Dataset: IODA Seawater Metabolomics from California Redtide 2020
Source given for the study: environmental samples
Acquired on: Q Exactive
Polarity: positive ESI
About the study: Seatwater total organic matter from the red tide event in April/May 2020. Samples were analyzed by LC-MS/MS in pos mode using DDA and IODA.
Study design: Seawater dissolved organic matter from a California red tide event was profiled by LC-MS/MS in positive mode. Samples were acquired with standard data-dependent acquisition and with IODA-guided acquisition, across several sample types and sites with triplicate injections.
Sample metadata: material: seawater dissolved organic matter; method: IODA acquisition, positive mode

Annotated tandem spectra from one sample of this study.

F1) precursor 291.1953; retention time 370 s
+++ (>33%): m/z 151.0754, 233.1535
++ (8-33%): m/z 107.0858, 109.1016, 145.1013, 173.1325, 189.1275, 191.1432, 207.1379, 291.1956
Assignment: The ion is C18H27O3+. Confidence 0.99.
Assigned peaks: 107.0858 C8H11+; 109.1016 C8H13+; 151.0754 C9H11O2+; 173.1325 C13H17+; 189.1275 C13H17O+; 191.1432 C13H19O+; 207.1379 C13H19O2+ loss of C5H8O; 233.1535 C15H21O2+ loss of C3H6O; 291.1956 C18H27O3+ precursor

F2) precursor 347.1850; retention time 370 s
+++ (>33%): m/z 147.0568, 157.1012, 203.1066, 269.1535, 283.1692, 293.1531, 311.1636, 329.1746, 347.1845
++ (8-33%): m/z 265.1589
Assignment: The ion is C20H27O5+. Confidence 1.00.
Assigned peaks: 157.1012 C12H13+; 203.1066 C13H15O2+; 265.1589 C19H21O+ loss of CH6O4; 269.1535 C18H21O2+ loss of C2H6O3; 283.1692 C19H23O2+ loss of CH2O2 + H2O; 293.1531 C20H21O2+ loss of 3 H2O; 311.1636 C20H23O3+ loss of 2 H2O; 329.1746 C20H25O4+ loss of H2O; 347.1845 C20H27O5+ precursor

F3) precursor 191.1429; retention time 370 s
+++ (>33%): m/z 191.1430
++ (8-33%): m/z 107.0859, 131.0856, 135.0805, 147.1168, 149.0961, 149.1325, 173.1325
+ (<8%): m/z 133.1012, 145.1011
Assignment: The ion is C13H19O+. Confidence 1.00.
Assigned peaks: 107.0859 C8H11+ loss of C5H8O; 135.0805 C9H11O+ loss of C4H8; 147.1168 C11H15+ loss of C2H4O; 149.0961 C10H13O+ loss of C3H6; 149.1325 C11H17+ loss of C2H2O; 173.1325 C13H17+ loss of H2O; 191.1430 C13H19O+ precursor

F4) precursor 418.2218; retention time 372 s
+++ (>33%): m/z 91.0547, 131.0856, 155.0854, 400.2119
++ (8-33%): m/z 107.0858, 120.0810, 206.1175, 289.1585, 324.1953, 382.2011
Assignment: The ion is C23H32NO6+. Confidence 0.99.
Assigned peaks: 91.0547 C7H7+; 107.0858 C8H11+; 120.0810 C8H10N+; 155.0854 C12H11+; 206.1175 C12H16NO2+; 289.1585 C21H21O+; 324.1953 C21H26NO2+ loss of C2H6O4; 382.2011 C23H28NO4+ loss of 2 H2O; 400.2119 C23H30NO5+ loss of H2O

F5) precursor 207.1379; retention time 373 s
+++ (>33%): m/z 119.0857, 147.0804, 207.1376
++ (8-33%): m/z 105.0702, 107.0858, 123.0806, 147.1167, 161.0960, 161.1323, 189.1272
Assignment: The ion is C13H19O2+. Confidence 1.00.
Assigned peaks: 105.0702 C8H9+; 107.0858 C8H11+; 119.0857 C9H11+ loss of C4H8O2; 123.0806 C8H11O+ loss of C5H8O; 147.0804 C10H11O+ loss of C3H8O; 147.1167 C11H15+ loss of C2H4O2; 161.0960 C11H13O+ loss of C2H6O; 161.1323 C12H17+ loss of CH2O2; 189.1272 C13H17O+ loss of H2O; 207.1376 C13H19O2+ precursor

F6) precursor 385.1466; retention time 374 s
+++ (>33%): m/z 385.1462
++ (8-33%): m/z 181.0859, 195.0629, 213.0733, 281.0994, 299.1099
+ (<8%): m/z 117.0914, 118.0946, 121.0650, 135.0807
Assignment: Likely formula C16H26O9 ([M+Na]+, ion C16H26NaO9+). Confidence 0.98.
Assigned peaks: 117.0914 C6H13O2+; 121.0650 C8H9O+; 135.0807 C9H11O+; 181.0859 C10H13O3+; 195.0629 C8H12NaO4+; 213.0733 C8H14NaO5+; 281.0994 C12H18NaO6+; 299.1099 C12H20NaO7+ loss of C4H6O2; 385.1462 C16H26NaO9+ precursor
Chance of each structure for C16H26O9 [M+Na]+: CC(O)CC(=O)OC(C)CC(=O)OC(C)CC(=O)OC(C)CC(=O)O (46%); CCC(O)C(=O)OC(CC)C(=O)OC(CC)C(=O)OC(CC)C(=O)O (4%); something else (50%)

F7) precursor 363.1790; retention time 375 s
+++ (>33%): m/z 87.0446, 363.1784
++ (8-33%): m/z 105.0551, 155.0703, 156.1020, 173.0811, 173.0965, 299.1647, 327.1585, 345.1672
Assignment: The ion is C20H27O6+. Confidence 1.00.
Assigned peaks: 87.0446 C4H7O2+; 105.0551 C4H9O3+; 155.0703 C8H11O3+; 173.0811 C8H13O4+; 173.0965 C12H13O+; 299.1647 C19H23O3+ loss of CH2O2 + H2O; 327.1585 C20H23O4+ loss of 2 H2O; 363.1784 C20H27O6+ precursor

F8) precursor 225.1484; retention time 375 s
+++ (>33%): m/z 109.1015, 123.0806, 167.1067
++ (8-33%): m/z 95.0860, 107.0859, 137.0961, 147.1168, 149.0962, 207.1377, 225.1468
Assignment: Likely formula C13H20O3 ([M+H]+, ion C13H21O3+). Confidence 0.85.
Assigned peaks: 95.0860 C7H11+; 107.0859 C8H11+; 109.1015 C8H13+; 123.0806 C8H11O+; 137.0961 C9H13O+ loss of C4H8O2; 147.1168 C11H15+ loss of C2H6O3; 149.0962 C10H13O+ loss of C3H8O2; 167.1067 C10H15O2+ loss of C3H6O; 207.1377 C13H19O2+ loss of H2O; 225.1468 C13H21O3+ precursor

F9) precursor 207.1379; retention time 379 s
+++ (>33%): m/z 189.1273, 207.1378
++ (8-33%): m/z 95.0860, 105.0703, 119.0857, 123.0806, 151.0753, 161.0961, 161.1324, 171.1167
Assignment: The ion is C13H19O2+. Confidence 1.00.
Assigned peaks: 95.0860 C7H11+; 105.0703 C8H9+; 119.0857 C9H11+ loss of C4H8O2; 123.0806 C8H11O+ loss of C5H8O; 151.0753 C9H11O2+ loss of C4H8; 161.0961 C11H13O+ loss of C2H6O; 161.1324 C12H17+ loss of CH2O2; 171.1167 C13H15+ loss of 2 H2O; 189.1273 C13H17O+ loss of H2O; 207.1378 C13H19O2+ precursor

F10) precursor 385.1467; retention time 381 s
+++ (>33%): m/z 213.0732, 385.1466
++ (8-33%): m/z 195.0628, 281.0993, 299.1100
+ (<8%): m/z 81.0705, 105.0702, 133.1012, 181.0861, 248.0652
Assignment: Likely formula C16H26O9 ([M+Na]+, ion C16H26NaO9+). Confidence 0.97.
Assigned peaks: 81.0705 C6H9+; 105.0702 C8H9+; 181.0861 C10H13O3+; 195.0628 C8H12NaO4+; 213.0732 C8H14NaO5+; 281.0993 C12H18NaO6+; 299.1100 C12H20NaO7+ loss of C4H6O2; 385.1466 C16H26NaO9+ precursor
Chance of each structure for C16H26O9 [M+Na]+: CC(O)CC(=O)OC(C)CC(=O)OC(C)CC(=O)OC(C)CC(=O)O (46%); CCC(O)C(=O)OC(CC)C(=O)OC(CC)C(=O)OC(CC)C(=O)O (4%); something else (50%)

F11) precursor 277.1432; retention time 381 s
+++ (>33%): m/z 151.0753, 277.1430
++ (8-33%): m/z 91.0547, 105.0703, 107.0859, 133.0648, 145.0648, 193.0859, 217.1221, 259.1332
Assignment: The ion is C16H21O4+. Confidence 0.99.
Assigned peaks: 91.0547 C7H7+; 105.0703 C8H9+; 107.0859 C8H11+; 133.0648 C9H9O+; 145.0648 C10H9O+; 151.0753 C9H11O2+; 193.0859 C11H13O3+ loss of C5H8O; 217.1221 C14H17O2+ loss of C2H4O2; 259.1332 C16H19O3+ loss of H2O; 277.1430 C16H21O4+ precursor

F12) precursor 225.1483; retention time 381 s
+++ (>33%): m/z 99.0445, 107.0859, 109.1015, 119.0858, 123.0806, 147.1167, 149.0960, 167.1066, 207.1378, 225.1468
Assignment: Likely formula C13H20O3 ([M+H]+, ion C13H21O3+). Confidence 0.87.
Assigned peaks: 99.0445 C5H7O2+; 107.0859 C8H11+; 109.1015 C8H13+; 119.0858 C9H11+; 123.0806 C8H11O+; 147.1167 C11H15+ loss of C2H6O3; 149.0960 C10H13O+ loss of C3H8O2; 167.1066 C10H15O2+ loss of C3H6O; 207.1378 C13H19O2+ loss of H2O; 225.1468 C13H21O3+ precursor

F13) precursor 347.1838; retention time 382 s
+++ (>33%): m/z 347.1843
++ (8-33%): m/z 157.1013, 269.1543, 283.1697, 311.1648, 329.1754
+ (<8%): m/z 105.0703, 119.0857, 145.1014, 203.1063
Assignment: The ion is C20H27O5+. Confidence 0.99.
Assigned peaks: 105.0703 C8H9+; 119.0857 C9H11+; 157.1013 C12H13+; 203.1063 C13H15O2+; 269.1543 C18H21O2+ loss of C2H6O3; 283.1697 C19H23O2+ loss of CH2O2 + H2O; 311.1648 C20H23O3+ loss of 2 H2O; 329.1754 C20H25O4+ loss of H2O; 347.1843 C20H27O5+ precursor

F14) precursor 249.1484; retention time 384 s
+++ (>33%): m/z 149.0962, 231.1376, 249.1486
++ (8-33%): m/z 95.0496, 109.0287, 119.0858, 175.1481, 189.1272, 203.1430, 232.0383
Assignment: The ion is C15H21O3+. Confidence 1.00.
Assigned peaks: 95.0496 C6H7O+; 109.0287 C6H5O2+; 119.0858 C9H11+; 149.0962 C10H13O+; 175.1481 C13H19+ loss of C2H2O3; 189.1272 C13H17O+ loss of C2H4O2; 203.1430 C14H19O+ loss of CH2O2; 231.1376 C15H19O2+ loss of H2O; 249.1486 C15H21O3+ precursor

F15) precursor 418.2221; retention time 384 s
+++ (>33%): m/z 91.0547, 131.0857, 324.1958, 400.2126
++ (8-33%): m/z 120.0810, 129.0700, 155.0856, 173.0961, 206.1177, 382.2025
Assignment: The ion is C23H32NO6+. Confidence 0.99.
Assigned peaks: 91.0547 C7H7+; 120.0810 C8H10N+; 129.0700 C10H9+; 155.0856 C12H11+; 173.0961 C12H13O+; 206.1177 C12H16NO2+; 324.1958 C21H26NO2+ loss of C2H6O4; 382.2025 C23H28NO4+ loss of 2 H2O; 400.2126 C23H30NO5+ loss of H2O

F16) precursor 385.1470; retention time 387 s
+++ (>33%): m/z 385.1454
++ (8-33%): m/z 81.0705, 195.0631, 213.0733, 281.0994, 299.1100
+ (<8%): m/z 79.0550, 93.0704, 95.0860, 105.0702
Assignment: Likely formula C16H26O9 ([M+Na]+, ion C16H26NaO9+). Confidence 0.94.
Assigned peaks: 79.0550 C6H7+; 81.0705 C6H9+; 93.0704 C7H9+; 95.0860 C7H11+; 105.0702 C8H9+; 195.0631 C8H12NaO4+; 213.0733 C8H14NaO5+; 281.0994 C12H18NaO6+; 299.1100 C12H20NaO7+ loss of C4H6O2; 385.1454 C16H26NaO9+ precursor
Chance of each structure for C16H26O9 [M+Na]+: CC(O)CC(=O)OC(C)CC(=O)OC(C)CC(=O)OC(C)CC(=O)O (46%); CCC(O)C(=O)OC(CC)C(=O)OC(CC)C(=O)OC(CC)C(=O)O (4%); something else (50%)

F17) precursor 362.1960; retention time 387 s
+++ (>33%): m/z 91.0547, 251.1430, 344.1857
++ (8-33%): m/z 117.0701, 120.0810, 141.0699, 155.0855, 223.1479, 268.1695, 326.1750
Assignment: The ion is C20H28NO5+. Confidence 1.00.
Assigned peaks: 91.0547 C7H7+; 117.0701 C9H9+; 120.0810 C8H10N+; 141.0699 C11H9+; 155.0855 C12H11+; 223.1479 C17H19+; 251.1430 C18H19O+; 268.1695 C18H22NO+ loss of C2H6O4; 326.1750 C20H24NO3+ loss of 2 H2O; 344.1857 C20H26NO4+ loss of H2O

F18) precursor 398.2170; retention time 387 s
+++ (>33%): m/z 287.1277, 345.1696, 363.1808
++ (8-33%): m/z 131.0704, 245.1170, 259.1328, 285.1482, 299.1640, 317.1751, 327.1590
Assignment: Likely formula C20H28O7 ([M+NH4]+, ion C20H32NO7+). Confidence 0.98.
Assigned peaks: 131.0704 C6H11O3+; 285.1482 C18H21O3+; 287.1277 C17H19O4+; 299.1640 C19H23O3+ loss of CH9NO4; 317.1751 C19H25O4+ loss of CH7NO3; 327.1590 C20H23O4+ loss of H9NO3; 345.1696 C20H25O5+ loss of 2 H2O + NH3; 363.1808 C20H27O6+ loss of H2O + NH3

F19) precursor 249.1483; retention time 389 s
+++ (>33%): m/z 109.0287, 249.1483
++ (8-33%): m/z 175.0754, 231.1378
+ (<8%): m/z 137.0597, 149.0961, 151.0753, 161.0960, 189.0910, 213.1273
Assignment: Likely formula C15H20O3 ([M+H]+, ion C15H21O3+). Confidence 0.83.
Assigned peaks: 109.0287 C6H5O2+; 137.0597 C8H9O2+; 149.0961 C10H13O+; 151.0753 C9H11O2+ loss of C6H10O; 161.0960 C11H13O+ loss of C4H8O2; 175.0754 C11H11O2+ loss of C4H10O; 189.0910 C12H13O2+ loss of C3H8O; 213.1273 C15H17O+ loss of 2 H2O; 231.1378 C15H19O2+ loss of H2O; 249.1483 C15H21O3+ precursor

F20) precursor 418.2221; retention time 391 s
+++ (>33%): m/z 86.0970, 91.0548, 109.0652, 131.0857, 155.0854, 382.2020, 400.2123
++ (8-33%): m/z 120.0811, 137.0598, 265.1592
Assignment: The ion is C23H32NO6+. Confidence 0.99.
Assigned peaks: 86.0970 C5H12N+; 91.0548 C7H7+; 109.0652 C7H9O+; 120.0811 C8H10N+; 137.0598 C8H9O2+; 155.0854 C12H11+; 265.1592 C19H21O+; 382.2020 C23H28NO4+ loss of 2 H2O; 400.2123 C23H30NO5+ loss of H2O

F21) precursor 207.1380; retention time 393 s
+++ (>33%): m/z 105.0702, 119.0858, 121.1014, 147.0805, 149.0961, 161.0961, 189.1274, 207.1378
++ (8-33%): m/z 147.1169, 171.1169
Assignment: The ion is C13H19O2+. Confidence 1.00.
Assigned peaks: 105.0702 C8H9+; 119.0858 C9H11+ loss of C4H8O2; 147.0805 C10H11O+ loss of C3H8O; 147.1169 C11H15+ loss of C2H4O2; 149.0961 C10H13O+ loss of C3H6O; 161.0961 C11H13O+ loss of C2H6O; 171.1169 C13H15+ loss of 2 H2O; 189.1274 C13H17O+ loss of H2O; 207.1378 C13H19O2+ precursor

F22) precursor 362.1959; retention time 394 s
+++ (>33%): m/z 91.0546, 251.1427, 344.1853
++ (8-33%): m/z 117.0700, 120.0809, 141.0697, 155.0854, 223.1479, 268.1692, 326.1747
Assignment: The ion is C20H28NO5+. Confidence 1.00.
Assigned peaks: 91.0546 C7H7+; 117.0700 C9H9+; 120.0809 C8H10N+; 141.0697 C11H9+; 155.0854 C12H11+; 223.1479 C17H19+; 251.1427 C18H19O+; 268.1692 C18H22NO+ loss of C2H6O4; 326.1747 C20H24NO3+ loss of 2 H2O; 344.1853 C20H26NO4+ loss of H2O

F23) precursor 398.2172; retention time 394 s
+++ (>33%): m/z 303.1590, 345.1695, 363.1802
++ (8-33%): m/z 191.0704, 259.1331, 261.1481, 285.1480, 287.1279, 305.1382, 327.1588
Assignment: Likely formula C20H28O7 ([M+NH4]+, ion C20H32NO7+). Confidence 0.96.
Assigned peaks: 191.0704 C11H11O3+; 261.1481 C16H21O3+; 285.1480 C18H21O3+; 287.1279 C17H19O4+; 303.1590 C18H23O4+ loss of C2H9NO3; 305.1382 C17H21O5+ loss of C3H11NO2; 327.1588 C20H23O4+ loss of H9NO3; 345.1695 C20H25O5+ loss of 2 H2O + NH3; 363.1802 C20H27O6+ loss of H2O + NH3

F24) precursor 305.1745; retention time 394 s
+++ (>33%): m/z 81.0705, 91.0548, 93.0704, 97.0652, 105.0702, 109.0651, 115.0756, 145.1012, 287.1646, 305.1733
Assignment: The ion is C18H25O4+. Confidence 1.00.
Assigned peaks: 81.0705 C6H9+; 91.0548 C7H7+; 93.0704 C7H9+; 97.0652 C6H9O+; 105.0702 C8H9+; 109.0651 C7H9O+; 115.0756 C6H11O2+; 287.1646 C18H23O3+ loss of H2O; 305.1733 C18H25O4+ precursor

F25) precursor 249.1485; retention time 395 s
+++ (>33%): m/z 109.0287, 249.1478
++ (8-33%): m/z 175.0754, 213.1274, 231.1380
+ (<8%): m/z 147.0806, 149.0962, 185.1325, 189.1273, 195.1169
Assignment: Likely formula C15H20O3 ([M+H]+, ion C15H21O3+). Confidence 0.83.
Assigned peaks: 109.0287 C6H5O2+; 147.0806 C10H11O+; 149.0962 C10H13O+; 175.0754 C11H11O2+ loss of C4H10O; 185.1325 C14H17+ loss of CH2O2 + H2O; 189.1273 C13H17O+ loss of C2H4O2; 195.1169 C15H15+ loss of 3 H2O; 213.1274 C15H17O+ loss of 2 H2O; 231.1380 C15H19O2+ loss of H2O; 249.1478 C15H21O3+ precursor

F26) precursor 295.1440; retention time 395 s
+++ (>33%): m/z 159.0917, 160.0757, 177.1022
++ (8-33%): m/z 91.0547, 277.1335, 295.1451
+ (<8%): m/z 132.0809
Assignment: Likely formula C18H18N2O2 ([M+H]+, ion C18H19N2O2+). Confidence 0.98.
Assigned peaks: 91.0547 C7H7+; 132.0809 C9H10N+; 159.0917 C10H11N2+; 160.0757 C10H10NO+; 177.1022 C10H13N2O+; 277.1335 C18H17N2O+ loss of H2O; 295.1451 C18H19N2O2+ precursor
Chance of each structure for C18H18N2O2 [M+H]+: O=C(Cc1ccccc1)NCCc1c[nH]c2ccc(O)cc12 (in silico) (6%); N-[2-(2-oxo-1,3-dihydroindol-3-yl)ethyl]-2-phenylacetamide, O=C(Cc1ccccc1)NCCC1C(=O)Nc2ccccc21 (4%); something else (90%)

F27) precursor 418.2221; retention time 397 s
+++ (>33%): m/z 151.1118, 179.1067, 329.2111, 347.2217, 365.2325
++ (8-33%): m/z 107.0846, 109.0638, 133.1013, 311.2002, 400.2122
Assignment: The ion is C23H32NO6+. Confidence 0.98.
Assigned peaks: 151.1118 C10H15O+; 179.1067 C11H15O2+; 311.2002 C21H27O2+; 329.2111 C21H29O3+ loss of C2H3NO3; 347.2217 C21H31O4+ loss of C2HNO2; 400.2122 C23H30NO5+ loss of H2O

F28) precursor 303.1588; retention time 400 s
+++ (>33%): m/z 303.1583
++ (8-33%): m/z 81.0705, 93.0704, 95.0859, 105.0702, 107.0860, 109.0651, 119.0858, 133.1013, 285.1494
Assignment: The ion is C18H23O4+. Confidence 1.00.
Assigned peaks: 81.0705 C6H9+; 93.0704 C7H9+; 95.0859 C7H11+; 105.0702 C8H9+; 107.0860 C8H11+; 109.0651 C7H9O+; 119.0858 C9H11+; 285.1494 C18H21O3+ loss of H2O; 303.1583 C18H23O4+ precursor

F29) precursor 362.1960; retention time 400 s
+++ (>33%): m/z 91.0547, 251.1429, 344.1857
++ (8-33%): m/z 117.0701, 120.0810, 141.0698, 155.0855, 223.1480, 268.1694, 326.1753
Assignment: The ion is C20H28NO5+. Confidence 1.00.
Assigned peaks: 91.0547 C7H7+; 117.0701 C9H9+; 120.0810 C8H10N+; 141.0698 C11H9+; 155.0855 C12H11+; 223.1480 C17H19+; 251.1429 C18H19O+; 268.1694 C18H22NO+ loss of C2H6O4; 326.1753 C20H24NO3+ loss of 2 H2O; 344.1857 C20H26NO4+ loss of H2O

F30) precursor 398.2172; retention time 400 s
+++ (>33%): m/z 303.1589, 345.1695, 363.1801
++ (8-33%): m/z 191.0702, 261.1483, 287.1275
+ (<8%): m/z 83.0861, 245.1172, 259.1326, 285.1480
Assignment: Likely formula C20H28O7 ([M+NH4]+, ion C20H32NO7+). Confidence 0.98.
Assigned peaks: 83.0861 C6H11+; 191.0702 C11H11O3+; 261.1483 C16H21O3+; 285.1480 C18H21O3+; 287.1275 C17H19O4+; 303.1589 C18H23O4+ loss of C2H9NO3; 345.1695 C20H25O5+ loss of 2 H2O + NH3; 363.1801 C20H27O6+ loss of H2O + NH3
